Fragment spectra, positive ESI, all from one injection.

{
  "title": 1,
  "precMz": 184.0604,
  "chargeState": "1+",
  "peaks": {"71.0497": 1, "78.0343": 2, "80.0500": 2, "81.0340": [5, "C5H5O+"], "84.0449": [15, "C4H6NO+"], "96.0448": [80, "C5H6NO+ loss of C3H4O3"], "97.0288": [15, "C5H5O2+ loss of C3H5NO2"], "98.0605": 3, "108.0448": 1, "112.0395": [37, "C5H6NO2+ loss of C3H4O2"], "113.0234": 1, "114.0551": [22, "C5H8NO2+ loss of C3H2O2"], "124.0394": [100, "C6H6NO2+ loss of C2H4O2"], "125.0234": [10, "C6H5O3+ loss of C2H5NO"], "126.0550": 1, "136.0395": 2, "138.0549": [14, "C7H8NO2+ loss of CH2O2"], "142.0498": [71, "C6H8NO3+ loss of C2H2O"], "166.0498": [10, "C8H8NO3+ loss of H2O"], "184.0604": [5, "C8H10NO4+ precursor"]}
}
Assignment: Composition C8H10NO4+; not identified further. Elutes at 3.8 min.

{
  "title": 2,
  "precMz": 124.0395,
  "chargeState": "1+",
  "peaks": {"78.0344": [11, "C5H4N+ loss of CH2O2"], "80.0500": 1, "82.0293": [3, "C4H4NO+ loss of C2H2O"], "96.0448": [55, "C5H6NO+ loss of CO"], "97.0289": 1, "106.0291": 2, "106.0399": 1, "124.0395": [100, "C6H6NO2+ precursor"]}
}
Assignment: Composition C6H6NO2+; not identified further. Elutes at 3.6 min.

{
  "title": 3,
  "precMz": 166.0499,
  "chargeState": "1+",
  "peaks": {"78.0344": 1, "79.0184": 1, "81.0341": 2, "92.0500": 2, "94.0656": 2, "96.0449": [100, "C5H6NO+ loss of C3H2O2"], "97.0289": [4, "C5H5O2+ loss of C3H3NO"], "110.0604": 3, "110.0800": 1, "120.0449": 3, "120.0811": 14, "121.0514": 2, "121.0649": 1, "122.0614": 2, "123.0668": 1, "124.0395": [94, "C6H6NO2+ loss of C2H2O"], "124.0760": 2, "125.0236": [6, "C6H5O3+ loss of C2H3N"], "137.0473": 2, "138.0551": [9, "C7H8NO2+ loss of CO"], "148.0395": [4, "C8H6NO2+ loss of H2O"], "148.0752": 2, "151.0756": 1, "164.0838": 2, "166.0501": [40, "C8H8NO3+ precursor"]}
}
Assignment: Composition C8H8NO3+; not identified further. Elutes at 3.5 min.

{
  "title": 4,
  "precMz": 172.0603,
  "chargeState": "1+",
  "peaks": {"81.0705": 1, "84.0449": [100, "C4H6NO+ loss of C3H4O3"], "94.0292": 3, "102.0553": [2, "C4H8NO2+ loss of C3H2O2"], "110.0240": 5, "112.0396": [53, "C5H6NO2+ loss of C2H4O2"], "126.0915": 1, "130.0499": [17, "C5H8NO3+ loss of C2H2O"], "136.0393": [1, "C7H6NO2+ loss of 2 H2O"], "154.0498": [3, "C7H8NO3+ loss of H2O"], "154.0861": 1, "172.0604": [1, "C7H10NO4+ precursor"]}
}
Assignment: Level 3: related to the [M+H]+ ion of N-acetyl-dl-glutamic acid, CC(=O)NC(CCC(=O)O)C(=O)O, with -H2O (-18.0106 Da). That gives C7H10NO4+. The scaffold is a hypothesis. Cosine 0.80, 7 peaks. Elutes at 3.9 min.

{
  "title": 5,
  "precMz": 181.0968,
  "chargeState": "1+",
  "peaks": {"70.0658": [100, "C4H8N+"], "80.0503": 2, "84.0450": [5, "C4H6NO+ loss of C5H7NO"], "84.0814": 2, "97.0401": [5, "C4H5N2O+ loss of C5H8O"], "97.0764": [13, "C5H9N2+ loss of C4H4O2"], "98.0604": [4, "C5H8NO+ loss of C4H5NO"], "107.0861": 2, "108.0447": 2, "114.0554": 3, "121.0400": 2, "121.0760": 2, "122.0601": 3, "122.0693": 3, "125.0347": [4, "C5H5N2O2+ loss of C4H8"], "125.0711": [50, "C6H9N2O+ loss of C3H4O"], "135.0552": 3, "135.0916": 3, "136.0859": 2, "138.0530": 15, "139.0865": 2, "139.0978": 8, "153.0662": [7, "C7H9N2O2+ loss of C2H4"], "153.1022": [80, "C8H13N2O+ loss of CO"], "153.1366": 3, "163.0501": 3, "163.0864": [16, "C9H11N2O+ loss of H2O"], "181.0965": [44, "C9H13N2O2+ precursor"]}
}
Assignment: Composition C9H13N2O2+; not identified further. Elutes at 3.9 min.
Possible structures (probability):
  O=C1NC(CCO)C(=O)N2CCCC12 as [M+H-H2O]+, p=0.13
  CC=C1NC(=O)C2CCCN2C1=O as [M+H]+, p=0.10
  other, p=0.77

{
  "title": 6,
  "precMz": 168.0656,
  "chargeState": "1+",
  "peaks": {"70.0658": [4, "C4H8N+ loss of C4H2O3"], "80.0501": [18, "C5H6N+ loss of C3H4O3"], "81.0341": [4, "C5H5O+ loss of C3H5NO2"], "82.0293": 1, "82.0657": 2, "84.0450": 2, "84.0642": 1, "94.0654": 1, "95.0495": 1, "96.0448": [18, "C5H6NO+ loss of C3H4O2"], "98.0605": [31, "C5H8NO+ loss of C3H2O2"], "108.0448": [49, "C6H6NO+ loss of C2H4O2"], "109.0287": 4, "110.0603": 1, "112.0761": 1, "114.0552": 3, "120.0810": 11, "121.0842": 2, "122.0603": 4, "122.0879": 7, "124.0395": [12, "C6H6NO2+ loss of C2H4O"], "126.0551": [100, "C6H8NO2+ loss of C2H2O"], "131.9745": 1, "138.0550": [17, "C7H8NO2+ loss of CH2O"], "140.0707": [8, "C7H10NO2+ loss of CO"], "150.0550": [10, "C8H8NO2+ loss of H2O"], "150.0913": 5, "168.0658": [19, "C8H10NO3+ precursor"]}
}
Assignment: Composition C8H10NO3+; not identified further. Elutes at 3.6 min.

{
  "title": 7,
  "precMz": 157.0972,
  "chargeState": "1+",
  "peaks": {"70.0658": 1, "72.0815": [100, "C4H10N+ loss of C3H3NO2"], "73.0403": 2, "75.0559": [5, "C2H7N2O+ loss of C5H6O"], "83.0497": [28, "C5H7O+ loss of C2H6N2O"], "84.0813": [34, "C5H10N+ loss of C2H3NO2"], "86.0970": 1, "97.0400": 1, "97.0651": 1, "98.0242": 2, "100.0761": [30, "C5H10NO+ loss of C2H3NO"], "101.0351": 2, "101.1077": 2, "111.0442": 1, "112.0760": [32, "C6H10NO+ loss of CH3NO"], "114.0427": 2, "129.1023": [13, "C6H13N2O+ loss of CO"], "140.0705": 2, "157.0972": [76, "C7H13N2O2+ precursor"]}
}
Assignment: Ion C7H13N2O2+, likely [M+H]+ of C7H12N2O2; structure open. Elutes at 4.2 min.
Possible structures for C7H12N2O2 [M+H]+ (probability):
  CC(C)C1NC(=O)CNC1=O, p=0.10
  3-propylpiperazine-2,5-dione, CCCC1NC(=O)CNC1=O, p=0.03
  other, p=0.87

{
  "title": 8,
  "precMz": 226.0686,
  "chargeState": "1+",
  "peaks": {"84.0448": [15, "C4H6NO+"], "84.0814": [14, "C5H10N+"], "86.0971": [26, "C5H12N+"], "98.0606": [28, "C5H8NO+"], "100.0399": [13, "C4H6NO2+"], "108.0449": [23, "C6H6NO+"], "109.0290": [14, "C6H5O2+"], "122.0601": [15, "C7H8NO+"], "124.0396": [14, "C6H6NO2+"], "126.0551": [100, "C6H8NO2+"], "129.1023": 30, "138.0554": [14, "C7H8NO2+ loss of CH5NaO3"], "147.1171": 17, "149.0712": 21, "150.0551": [30, "C8H8NO2+ loss of H5NaO3"], "155.0816": 13, "164.0694": [15, "C7H11NNaO2+ loss of CH2O3"], "165.1281": 23, "168.0654": [44, "C8H10NO3+ loss of H3NaO2"], "170.0127": 21, "182.1543": 21, "186.0076": 13, "186.0764": [26, "C8H12NO4+ loss of HNaO"], "192.0657": 11, "193.1224": 13, "198.0075": 15, "210.0764": 22, "216.0178": 22}
}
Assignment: Composition C8H13NNaO5+; not identified further. This ion alone may not settle the call. Elutes at 4.2 min.

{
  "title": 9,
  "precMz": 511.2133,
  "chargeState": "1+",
  "peaks": {"81.0341": 1, "84.0450": [11, "C4H6NO+"], "96.0448": [9, "C5H6NO+"], "97.0289": 1, "98.0605": [5, "C5H8NO+"], "109.0287": 2, "126.0551": [28, "C6H8NO2+"], "127.0390": 1, "138.0550": [100, "C7H8NO2+"], "144.0655": [16, "C6H10NO3+"], "168.0655": [23, "C8H10NO3+"], "186.0761": [20, "C8H12NO4+"], "204.0866": [37, "C8H14NO5+"], "222.0971": 3, "276.1077": [5, "C11H18NO7+"]}
}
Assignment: Composition C20H35N2O13+; not identified further. Elutes at 4.2 min.

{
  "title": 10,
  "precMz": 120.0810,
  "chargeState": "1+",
  "peaks": {"74.0606": 1, "78.9976": 1, "79.0219": 2, "91.0548": [4, "C7H7+ loss of CH3N"], "92.0500": [30, "C6H6N+ loss of C2H4"], "93.0704": [9, "C7H9+ loss of HCN"], "95.0497": 2, "96.9957": 1, "97.0081": 4, "103.0546": [33, "C8H7+ loss of NH3"], "110.0604": 1, "118.0654": 1, "120.0810": [100, "C8H10N+ precursor"]}
}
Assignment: Composition C8H10N+; not identified further. Elutes at 4.1 min.

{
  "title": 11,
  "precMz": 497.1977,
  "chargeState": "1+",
  "peaks": {"81.0340": 1, "84.0449": [17, "C4H6NO+"], "96.0448": 9, "97.0288": 1, "98.0604": [5, "C5H8NO+"], "109.0287": 2, "126.0550": [39, "C6H8NO2+"], "127.0390": 1, "138.0549": [100, "C7H8NO2+"], "144.0654": [16, "C6H10NO3+"], "168.0654": [23, "C8H10NO3+"], "186.0760": [20, "C8H12NO4+"], "204.0865": [42, "C8H14NO5+ HexNAc oxonium"], "222.0970": 4, "276.1075": [5, "C11H18NO7+ (piece *C1C(CO)OC(O)C(NC(C)=O)C1OC(C)C(=O)O)"]}
}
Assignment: Neutral formula C19H32N2O13 ([M+H]+); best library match (NAG)(NAM)-None, SMILES CC(=O)NC1C(OC2C(CO)OC(O)C(NC(C)=O)C2OC(C)C(=O)O)OC(CO)C(O)C1O. No standard was run, so an isomer is possible. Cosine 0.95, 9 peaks. Elutes at 3.8 min.

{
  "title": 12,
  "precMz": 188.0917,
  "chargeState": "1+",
  "peaks": {"70.0658": 4, "71.0498": [14, "C4H7O+"], "72.0450": 4, "82.0657": [19, "C5H8N+"], "83.0497": [23, "C5H7O+"], "84.0449": [10, "C4H6NO+"], "86.0607": 3, "90.0555": [7, "C3H8NO2+ loss of C5H6O2"], "96.0448": [5, "C5H6NO+ loss of C3H8O3"], "98.0605": [11, "C5H8NO+ loss of C3H6O3"], "99.0446": 3, "100.0760": [5, "C5H10NO+ loss of C3H4O3"], "110.0604": [100, "C6H8NO+ loss of C2H6O3"], "111.0443": [19, "C6H7O2+ loss of C2H7NO2"], "124.0396": [7, "C6H6NO2+ loss of C2H8O2"], "124.0758": [16, "C7H10NO+ loss of CH2O2 + H2O"], "126.0551": [9, "C6H8NO2+ loss of C2H6O2"], "128.0707": [57, "C6H10NO2+ loss of C2H4O2"], "129.0546": 4, "134.0600": 3, "140.0706": [13, "C7H10NO2+ loss of CH4O2"], "142.0863": 3, "146.0811": [18, "C6H12NO3+ loss of C2H2O"], "152.0706": [43, "C8H10NO2+ loss of 2 H2O"], "159.9903": 4, "160.0970": 3, "170.0812": [50, "C8H12NO3+ loss of H2O"], "188.0918": [95, "C8H14NO4+ precursor"]}
}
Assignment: Composition C8H14NO4+; not identified further. Elutes at 3.9 min.

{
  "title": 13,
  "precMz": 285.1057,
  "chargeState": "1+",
  "peaks": {"98.0607": 1, "112.0395": 1, "121.0375": 1, "124.0372": 1, "132.0117": 1, "138.0549": 1, "140.0318": 1, "142.0476": [42, "C4H9NNaO3+"], "152.0568": 43, "153.0599": 34, "154.0452": 1, "166.0477": [5, "C6H9NNaO3+"], "174.0221": 1, "179.0428": 1, "184.0582": [31, "C6H11NNaO4+"], "205.0580": 2, "205.0959": 1, "216.0183": 1, "223.0703": [2, "C8H12N2NaO4+ loss of C2H6O2"], "223.1054": [5, "C9H16N2NaO3+ loss of CH2O3"], "241.0792": [4, "C8H14N2NaO5+ loss of C2H4O"], "243.0879": 1, "249.0842": 1, "267.0952": [7, "C10H16N2NaO5+ loss of H2O"], "285.1057": [100, "C10H18N2NaO6+ precursor"]}
}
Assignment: Ion C10H18N2NaO6+, likely [M+Na]+ of C10H18N2O6; structure open. Elutes at 3.5 min.
Possible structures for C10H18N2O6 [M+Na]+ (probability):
  CC(=O)NC(C(=O)NC(C(=O)O)C(C)O)C(C)O (in silico), p=0.13
  other, p=0.87

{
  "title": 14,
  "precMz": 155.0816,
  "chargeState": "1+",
  "peaks": {"70.0658": [5, "C4H8N+ loss of C3H3NO2"], "71.0498": 1, "80.0500": [6, "C5H6N+ loss of C2H5NO2"], "82.0531": 2, "82.0657": [3, "C5H8N+ loss of C2H3NO2"], "84.0450": [3, "C4H6NO+ loss of C3H5NO"], "85.0482": 3, "95.0131": 1, "95.0608": [3, "C5H7N2+ loss of C2H4O2"], "96.0686": 6, "97.0401": 1, "97.0764": [7, "C5H9N2+ loss of C2H2O2"], "99.0920": 1, "108.0685": [21, "C6H8N2+•"], "109.0763": [14, "C6H9N2+ loss of CH2O2"], "110.0239": 2, "110.0604": 1, "111.0556": 2, "112.0396": [3, "C5H6NO2+ loss of C2H5N"], "113.0429": 8, "124.0633": [39, "C6H8N2O+•"], "125.0711": [53, "C6H9N2O+ loss of CH2O"], "126.0790": 1, "127.0866": [4, "C6H11N2O+ loss of CO"], "137.0240": 1, "137.0709": [51, "C7H9N2O+ loss of H2O"], "138.0298": 2, "155.0814": [100, "C7H11N2O2+ precursor"]}
}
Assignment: Ion C7H11N2O2+, likely [M+H]+ of C7H10N2O2; structure open. Likely class: Diazines. Elutes at 3.9 min.

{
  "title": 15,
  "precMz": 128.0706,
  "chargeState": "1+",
  "peaks": {"71.0498": 2, "72.0451": 3, "80.0501": 2, "82.0297": 2, "82.0373": 1, "82.0657": [9, "C5H8N+ loss of CH2O2"], "83.0497": 2, "84.0450": [5, "C4H6NO+ loss of C2H4O"], "85.0483": 2, "86.0606": [100, "C4H8NO+ loss of C2H2O"], "92.0499": 1, "95.0496": 18, "100.0400": 3, "100.0762": 3, "110.0321": 2, "110.0604": 3, "128.0707": [54, "C6H10NO2+ precursor"]}
}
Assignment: Composition C6H10NO2+; not identified further. Elutes at 3.6 min.

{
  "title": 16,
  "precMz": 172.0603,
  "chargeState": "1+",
  "peaks": {"81.0705": 2, "84.0450": [100, "C4H6NO+ loss of C3H4O3"], "91.0547": 2, "93.0703": 3, "94.0292": 3, "95.0496": 2, "98.0604": 1, "102.0553": 2, "109.0651": 2, "112.0396": [53, "C5H6NO2+ loss of C2H4O2"], "126.0551": 1, "130.0500": [16, "C5H8NO3+ loss of C2H2O"], "136.0393": 1, "137.0596": 1, "154.0322": 1, "154.0498": 3, "172.0605": [1, "C7H10NO4+ precursor"]}
}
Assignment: Composition C7H10NO4+; not identified further. Elutes at 3.5 min.

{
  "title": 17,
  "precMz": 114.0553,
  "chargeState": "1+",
  "peaks": {"70.0375": 1, "71.0499": [5, "C4H7O+ loss of HNCO"], "72.0451": [100, "C3H6NO+ loss of C2H2O"], "84.0449": 1, "86.0606": [4, "C4H8NO+ loss of CO"], "96.0166": 25, "96.0449": [11, "C5H6NO+ loss of H2O"], "97.0288": [32, "C5H5O2+ loss of NH3"], "114.0552": [35, "C5H8NO2+ precursor"]}
}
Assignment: Composition C5H8NO2+; not identified further. Elutes at 3.7 min.
Possible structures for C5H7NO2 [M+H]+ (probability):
  4-oxopent-2-enamide, CC(=O)C=CC(N)=O, p=0.20
  3-oxopent-4-enamide, C=CC(=O)CC(N)=O, p=0.07
  5-hydroxy-3,4-dihydro-2H-pyrrole-2-carbaldehyde, O=CC1CCC(O)=N1, p=0.06
  3-methyl-4-oxobut-2-enamide, CC(C=O)=CC(N)=O, p=0.05
  2-hydroxy-2,5-dihydro-1H-pyridin-6-one, O=C1CC=CC(O)N1, p=0.04
  other, p=0.58

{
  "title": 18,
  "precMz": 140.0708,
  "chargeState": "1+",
  "peaks": {"70.0658": [4, "C4H8N+ loss of C3H2O2"], "74.0970": 19, "80.0500": [11, "C5H6N+ loss of C2H4O2"], "81.0340": [17, "C5H5O+ loss of C2H5NO"], "94.0655": 1, "95.0496": 1, "95.0859": 2, "98.0604": [100, "C5H8NO+ loss of C2H2O"], "112.0396": 3, "112.0759": 2, "114.0892": 2, "122.0602": 2, "123.0440": 1, "140.0688": 42}
}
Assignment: Composition C7H10NO2+; not identified further. Elutes at 3.8 min.

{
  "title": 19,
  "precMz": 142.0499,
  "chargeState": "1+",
  "peaks": {"72.0451": [100, "C3H6NO+ loss of C3H2O2"], "78.0344": 3, "80.0501": 1, "81.0341": [7, "C5H5O+ loss of CH3NO2"], "82.0293": 1, "83.0133": [4, "C4H3O2+ loss of C2H5NO"], "84.0449": 4, "94.0292": 1, "96.0448": [61, "C5H6NO+ loss of CH2O2"], "97.0288": [6, "C5H5O2+ loss of CH3NO"], "98.0604": [4, "C5H8NO+ loss of CO2"], "100.0397": [12, "C4H6NO2+ loss of C2H2O"], "112.0396": [14, "C5H6NO2+ loss of CH2O"], "114.0552": [10, "C5H8NO2+ loss of CO"], "124.0395": [19, "C6H6NO2+ loss of H2O"], "125.0235": 3, "142.0499": [20, "C6H8NO3+ precursor"]}
}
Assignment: Composition C6H8NO3+; not identified further. Elutes at 3.4 min.

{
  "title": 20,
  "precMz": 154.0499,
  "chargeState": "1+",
  "peaks": {"80.0501": 2, "84.0449": [47, "C4H6NO+ loss of C3H2O2"], "92.0499": 1, "95.0132": 1, "108.0447": 4, "110.0603": 3, "111.0444": 2, "112.0395": [100, "C5H6NO2+ loss of C2H2O"], "112.0751": 1, "113.0235": 1, "126.0551": 3, "136.0393": [6, "C7H6NO2+ loss of H2O"], "154.0499": [21, "C7H8NO3+ precursor"]}
}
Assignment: Composition C7H8NO3+; not identified further. Elutes at 3.9 min.

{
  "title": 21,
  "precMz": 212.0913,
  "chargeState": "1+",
  "peaks": {"70.0658": 1, "106.0654": 1, "124.0758": [11, "C7H10NO+ loss of C3H4O3"], "134.0601": [12, "C8H8NO+ loss of C2H6O3"], "141.9588": 1, "150.0550": 1, "152.0706": [100, "C8H10NO2+ loss of C2H4O2"], "159.9691": 2, "194.0812": [59, "C10H12NO3+ loss of H2O"], "212.0916": [21, "C10H14NO4+ precursor"]}
}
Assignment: Ion C10H14NO4+, likely [M+H]+ of C10H13NO4; structure open. Elutes at 3.8 min.
Possible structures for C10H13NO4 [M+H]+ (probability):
  CC(=O)OCc1c(CO)cnc(C)c1O, p=0.08
  CC(=O)OCc1cnc(C)c(O)c1CO (in silico), p=0.03
  other, p=0.89

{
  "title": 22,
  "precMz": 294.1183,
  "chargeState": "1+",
  "peaks": {"81.0342": [2, "C5H5O+"], "84.0450": [17, "C4H6NO+"], "96.0449": [9, "C5H6NO+"], "97.0289": [2, "C5H5O2+"], "98.0605": [7, "C5H8NO+"], "99.0444": [1, "C5H7O2+"], "109.0287": [4, "C6H5O2+"], "114.0552": 2, "126.0551": [33, "C6H8NO2+"], "127.0392": [2, "C6H7O3+"], "138.0550": [100, "C7H8NO2+"], "144.0656": [19, "C6H10NO3+"], "152.0706": 2, "166.0498": 1, "168.0656": [17, "C8H10NO3+"], "186.0762": [14, "C8H12NO4+"], "248.1033": 1, "276.1077": [9, "C11H18NO7+ loss of H2O"]}
}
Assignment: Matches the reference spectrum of N-Acetylmuramic Acid. Formula C11H19NO8, ion [M+H]+, structure CC(O)=NC1C(O)OC(CO)C(O)C1OC(C)C(=O)O. No standard was run, so an isomer is possible. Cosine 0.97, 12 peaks. Elutes at 3.6 min.

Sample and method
Sample origin: Streptomyces sp. 11-1-2
Acquired on: Q Exactive
Material: agar culture ethyl acetate extract
Genotype: wild type
Medium: yeast extract-malt extract-starch agar
Strain: 11-1-2
Time: 14 days
Project: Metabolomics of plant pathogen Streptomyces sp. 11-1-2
Tags: Streptomyces, Phytotoxin, Plant pathogen, metabolomics
Accession: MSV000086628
